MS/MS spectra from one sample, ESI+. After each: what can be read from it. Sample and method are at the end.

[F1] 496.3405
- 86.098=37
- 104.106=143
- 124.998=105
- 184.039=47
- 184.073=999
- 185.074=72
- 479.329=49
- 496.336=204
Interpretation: [M+H]+ of LPC 16:0, C24H50NO7P (rule-based lipid annotation). tR 7.0 min.
Peaks: 496.336 C24H51NO7P+ precursor | 184.073 C5H15NO4P+ | 104.106 C5H14NO+

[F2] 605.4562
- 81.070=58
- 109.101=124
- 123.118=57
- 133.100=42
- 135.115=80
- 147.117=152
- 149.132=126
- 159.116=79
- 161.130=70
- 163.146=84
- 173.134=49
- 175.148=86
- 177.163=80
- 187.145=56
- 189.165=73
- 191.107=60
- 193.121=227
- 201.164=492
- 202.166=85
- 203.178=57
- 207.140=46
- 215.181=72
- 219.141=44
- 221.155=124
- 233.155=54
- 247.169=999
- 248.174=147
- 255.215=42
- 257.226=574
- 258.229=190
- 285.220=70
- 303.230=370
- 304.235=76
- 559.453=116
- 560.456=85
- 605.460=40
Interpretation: Ion formula C40H61O4+; adduct and structure open. tR 8.0 min.
Peaks: 605.460 C40H61O4+ precursor | 303.230 C20H31O2+ | 285.220 C20H29O+ | 257.226 C19H29+ | 247.169 C16H23O2+ | 203.178 C15H23+ | 201.164 C15H21+ | 193.121 C12H17O2+ | 177.163 C13H21+ | 175.148 C13H19+ | 159.116 C12H15+ | 149.132 C11H17+ | 147.117 C11H15+ | 135.115 C10H15+ | 133.100 C10H13+ | 109.101 C8H13+ | 81.070 C6H9+

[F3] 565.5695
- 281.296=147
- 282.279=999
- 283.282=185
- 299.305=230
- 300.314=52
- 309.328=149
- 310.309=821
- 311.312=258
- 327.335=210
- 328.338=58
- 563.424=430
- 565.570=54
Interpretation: Ion C36H73N2O2+, likely [M+H]+ of C36H72N2O2; structure open. Likely class: Fatty Acyls. tR 8.9 min.
Ranked candidates for C36H72N2O2 [M+H]+: N-[2-(hexadecanoylamino)ethyl]octadecanamide, CCCCCCCCCCCCCCCCCC(=O)NCCNC(=O)CCCCCCCCCCCCCCC, p=0.58 | none of these, p=0.42
Peaks: 565.570 C36H73N2O2+ precursor | 327.335 C20H43N2O+ | 310.309 C20H40NO+ | 299.305 C18H39N2O+ | 282.279 C18H36NO+ | 281.296 C18H37N2+

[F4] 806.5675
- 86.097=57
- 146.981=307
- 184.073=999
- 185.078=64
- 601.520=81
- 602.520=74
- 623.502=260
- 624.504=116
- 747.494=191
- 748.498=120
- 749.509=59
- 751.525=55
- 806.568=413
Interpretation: Ion C46H81NO8P+, likely [M+H]+ of C46H80NO8P; structure open. tR 9.6 min.
Peaks: 806.568 C46H81NO8P+ precursor | 751.525 C43H76O8P+ | 749.509 C43H74O8P+ | 748.498 C43H73O8P+• | 747.494 C43H72O8P+ | 184.073 C5H15NO4P+ | 86.097 C5H12N+

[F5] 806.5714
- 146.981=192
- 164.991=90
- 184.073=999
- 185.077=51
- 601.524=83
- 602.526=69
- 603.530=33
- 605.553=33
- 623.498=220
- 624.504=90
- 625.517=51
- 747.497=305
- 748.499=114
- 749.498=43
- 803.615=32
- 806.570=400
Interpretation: Ion C46H81NO8P+, likely [M+H]+ of C46H80NO8P; structure open. tR 9.6 min.
Peaks: 806.570 C46H81NO8P+ precursor | 747.497 C43H72O8P+ | 184.073 C5H15NO4P+

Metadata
Source given for the study: food metagenome
Mass spectrometer: maXis
Method: C18 reverse phase UHPLC, maXis Impact HD, ESI positive, LC-MS/MS
Material: juniper berries
Extract: ethanol-water (19:1)
Food source: plant
Data set: GFOP - Food - Italy - Italy plate1
Keywords: food, Italy
MassIVE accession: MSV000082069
